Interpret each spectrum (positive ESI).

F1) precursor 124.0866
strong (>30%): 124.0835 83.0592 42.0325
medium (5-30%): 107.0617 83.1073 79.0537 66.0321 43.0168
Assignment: Unknown. Retention 15.9 min.

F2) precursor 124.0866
strong (>30%): 124.0863 [precursor]
medium (5-30%): 83.0596 [C4H7N2+ loss of C2H3N]
weak (<5%): 42.0320
Assignment: Composition C6H10N3+; not identified further. (p = 1.00). Retention 15.6 min.

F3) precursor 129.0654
strong (>30%): 59.0609 [C2H7N2+ loss of C3H2O2] 43.0169 [C2H3O+ loss of C3H6N2O] 42.0337 [C2H4N+ loss of C3H5NO2]
medium (5-30%): 68.0491 [C4H6N+ loss of CH3NO2] 60.0438 [C2H6NO+ loss of C3H3NO]
Assignment: Composition C5H9N2O2+; not identified further. (p = 1.00). Retention 16.9 min.

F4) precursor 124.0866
strong (>30%): 124.0869 [precursor] 42.0327 [C2H4N+ loss of C4H6N2]
medium (5-30%): 96.0803 84.0816 83.0605 [C4H7N2+ loss of C2H3N] 66.0338 [C4H4N+ loss of C2H6N2]
Assignment: Composition C6H10N3+; not identified further. (p = 1.00). Retention 16.6 min.

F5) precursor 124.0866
strong (>30%): 124.0869 [precursor] 83.0603 [C4H7N2+ loss of C2H3N] 42.0329 [C2H4N+ loss of C4H6N2]
medium (5-30%): 107.0588 66.0340 [C4H4N+ loss of C2H6N2]
weak (<5%): 96.1115
Assignment: Composition C6H10N3+; not identified further. (p = 1.00). Retention 15.5 min.

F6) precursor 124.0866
strong (>30%): 124.0866 [precursor] 106.0632 42.0340 [C2H4N+ loss of C4H6N2]
medium (5-30%): 97.0757 [C5H9N2+ loss of HCN] 83.0695 83.0600 [C4H7N2+ loss of C2H3N] 43.9119
weak (<5%): 42.0673
Assignment: Composition C6H10N3+; not identified further. (p = 1.00). Retention 16.9 min.

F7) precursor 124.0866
strong (>30%): 124.0865 [precursor] 83.0602 [C4H7N2+ loss of C2H3N] 42.0331 [C2H4N+ loss of C4H6N2]
medium (5-30%): 66.0334 [C4H4N+ loss of C2H6N2]
weak (<5%): 43.0163
Assignment: Composition C6H10N3+; not identified further. (p = 0.98). Retention 17.1 min.

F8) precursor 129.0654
strong (>30%): 60.0435 [C2H6NO+ loss of C3H3NO] 59.0601 [C2H7N2+ loss of C3H2O2] 42.0333 [C2H4N+ loss of C3H5NO2]
medium (5-30%): 87.0531 83.0597 [C4H7N2+ loss of CH2O2]
weak (<5%): 83.0817
Assignment: Composition C5H9N2O2+; not identified further. (p = 1.00). Retention 17.0 min.

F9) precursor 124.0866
strong (>30%): 83.0601 [C4H7N2+ loss of C2H3N] 42.0332 [C2H4N+ loss of C4H6N2]
medium (5-30%): 107.0746 80.0482 53.0368
Assignment: Composition C6H10N3+; not identified further. (p = 0.98). Retention 15.6 min.

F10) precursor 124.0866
strong (>30%): 124.0868 [precursor] 42.0334 [C2H4N+ loss of C4H6N2]
medium (5-30%): 83.0596 [C4H7N2+ loss of C2H3N] 66.0321
weak (<5%): 107.0599 [C6H7N2+ loss of NH3]
Assignment: Composition C6H10N3+; not identified further. (p = 0.98). Retention 17.2 min.

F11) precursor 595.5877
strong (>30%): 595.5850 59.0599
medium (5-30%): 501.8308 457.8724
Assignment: Unknown. Retention 15.8 min.

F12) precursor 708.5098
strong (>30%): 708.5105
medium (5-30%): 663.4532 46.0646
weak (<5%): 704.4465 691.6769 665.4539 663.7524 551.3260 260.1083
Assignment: Unassigned. Retention 16.7 min.

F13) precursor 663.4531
strong (>30%): 663.4539 [precursor] 607.3913 [C38H56O4P+ loss of C4H8] 551.3277 [C34H48O4P+ loss of C8H16]
medium (5-30%): 608.3918 495.2652 [C30H40O4P+ loss of C12H24] 439.2040
weak (<5%): 327.0778 [C18H16O4P+]
Assignment: Tentative: Tris(2,4-di-tert-butylphenyl)phosphate (C42H63O4P, [M+H]+), CC(C)(C)c1ccc(OP(=O)(Oc2ccc(C(C)(C)C)cc2C(C)(C)C)Oc2ccc(C(C)(C)C)cc2C(C)(C)C)c(C(C)(C)C)c1, or a close isomer. Retention 16.2 min.

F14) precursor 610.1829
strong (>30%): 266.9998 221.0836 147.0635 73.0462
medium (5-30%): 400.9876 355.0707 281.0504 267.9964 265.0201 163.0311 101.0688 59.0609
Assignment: Not annotated. Retention 15.4 min.

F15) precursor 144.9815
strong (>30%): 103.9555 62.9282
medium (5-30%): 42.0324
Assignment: Not annotated. Retention 15.3 min.

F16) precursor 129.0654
strong (>30%): 83.0602 [C4H7N2+ loss of CH2O2] 59.0599 [C2H7N2+ loss of C3H2O2]
medium (5-30%): 85.0760 [C4H9N2+ loss of CO2] 60.0439 [C2H6NO+ loss of C3H3NO] 46.0274 42.0328 [C2H4N+ loss of C3H5NO2]
weak (<5%): 85.9962
Assignment: Composition C5H9N2O2+; not identified further. (p = 1.00). Retention 17.1 min.

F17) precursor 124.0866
strong (>30%): 124.0866 [precursor] 96.0455 83.0596 [C4H7N2+ loss of C2H3N] 79.0534 66.0470 66.0328 [C4H4N+ loss of C2H6N2] 42.0332 [C2H4N+ loss of C4H6N2]
medium (5-30%): 82.0648 [C5H8N+ loss of CH2N2] 68.0500 [C4H6N+ loss of C2H4N2] 66.0640
Assignment: Composition C6H10N3+; not identified further. (p = 0.96). Retention 16.4 min.

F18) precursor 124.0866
strong (>30%): 124.0862 [precursor] 42.0333 [C2H4N+ loss of C4H6N2]
medium (5-30%): 107.0356 94.0650 83.0606 [C4H7N2+ loss of C2H3N] 78.0331 [C5H4N+ loss of CH6N2]
Assignment: Composition C6H10N3+; not identified further. (p = 0.98). Retention 16.0 min.

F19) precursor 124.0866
strong (>30%): 124.0859 [precursor] 83.0598 [C4H7N2+ loss of C2H3N] 42.0324
medium (5-30%): 107.0601 [C6H7N2+ loss of NH3] 93.0566 68.0498 [C4H6N+ loss of C2H4N2] 43.0166
weak (<5%): 102.0053
Assignment: Composition C6H10N3+; not identified further. (p = 1.00). Retention 15.8 min.

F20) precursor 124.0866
strong (>30%): 124.0860 [precursor] 83.0602 [C4H7N2+ loss of C2H3N]
medium (5-30%): 42.0327 [C2H4N+ loss of C4H6N2]
weak (<5%): 66.0314
Assignment: Composition C6H10N3+; not identified further. (p = 1.00). Retention 15.9 min.

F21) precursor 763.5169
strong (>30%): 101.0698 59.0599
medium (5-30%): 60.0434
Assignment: Unassigned. Retention 16.7 min.

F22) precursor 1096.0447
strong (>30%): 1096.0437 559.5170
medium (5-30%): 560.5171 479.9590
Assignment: No annotation. Retention 15.7 min.

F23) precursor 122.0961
strong (>30%): 122.0970 [precursor] 77.0385 [C6H5+ loss of C2H7N]
medium (5-30%): 106.0638 79.0538 [C6H7+ loss of C2H5N] 55.0540 [C4H7+ loss of C4H5N]
weak (<5%): 107.0742 77.0570 41.0379 [C3H5+ loss of C5H7N]
Assignment: Composition C8H12N+; not identified further. (p = 1.00). Retention 16.0 min.

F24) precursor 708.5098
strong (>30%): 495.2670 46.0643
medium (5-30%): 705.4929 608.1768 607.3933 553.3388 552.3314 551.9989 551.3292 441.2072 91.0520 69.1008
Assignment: Unknown. Retention 16.7 min.

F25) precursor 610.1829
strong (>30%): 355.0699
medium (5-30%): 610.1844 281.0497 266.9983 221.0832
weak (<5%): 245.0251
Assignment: Not annotated. Retention 15.4 min.

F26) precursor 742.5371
strong (>30%): 601.5184 [C39H69O4+ loss of C2H8NO4P] 356.1406 [C20H23NO3P+] 137.1304 105.0693 [C8H9+] 81.0694 [C6H9+] 44.0490 [C2H6N+]
medium (5-30%): 602.0231 325.9370 323.9138 321.2748 306.2776 [C20H36NO+] 247.2413 [C18H31+] 135.1157 [C10H15+] 109.1015 [C8H13+] 95.0865 93.0699 [C7H9+] 83.0850 [C6H11+] 44.0552
Assignment: Level 3: PE 36:3 | C41H76NO8P | [M+H]+. Retention 15.3 min.

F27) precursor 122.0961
strong (>30%): 122.0959 [precursor] 79.0536 [C6H7+ loss of C2H5N]
medium (5-30%): 107.0711 106.0623 80.0490 [C5H6N+ loss of C3H6]
Assignment: C8H12N+; most likely C8H11N as [M+H]+. No structure assigned. (p = 0.99). Retention 15.6 min.
Chance of each structure for C8H11N [M+H]+: 2,5-Xylidine, Cc1ccc(C)c(N)c1 (37%) | 3,5-Xylidine, Cc1cc(C)cc(N)c1 (13%) | 2,4,6-Trimethylpyridine, Cc1cc(C)nc(C)c1 (12%) | not listed (38%)

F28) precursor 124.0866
strong (>30%): 124.0876 [precursor] 83.0601 [C4H7N2+ loss of C2H3N] 42.0331 [C2H4N+ loss of C4H6N2]
medium (5-30%): 109.0523 107.0582 106.0653
Assignment: Composition C6H10N3+; not identified further. (p = 1.00). Retention 15.7 min.

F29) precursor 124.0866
strong (>30%): 124.0864 [precursor] 83.0608 [C4H7N2+ loss of C2H3N] 42.0329 [C2H4N+ loss of C4H6N2]
medium (5-30%): 109.0515 107.0599 [C6H7N2+ loss of NH3] 66.0337 [C4H4N+ loss of C2H6N2]
Assignment: Composition C6H10N3+; not identified further. (p = 0.98). Retention 15.6 min.

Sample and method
Source: Aspergillus section Flavi
MS platform: Agilent Quadrupole Time-of-Flight LC/MS
Time: 7 days
Medium: Czapek yeast agar (CYA)
Extract: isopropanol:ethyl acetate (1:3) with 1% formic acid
Material: agar culture plugs
Study: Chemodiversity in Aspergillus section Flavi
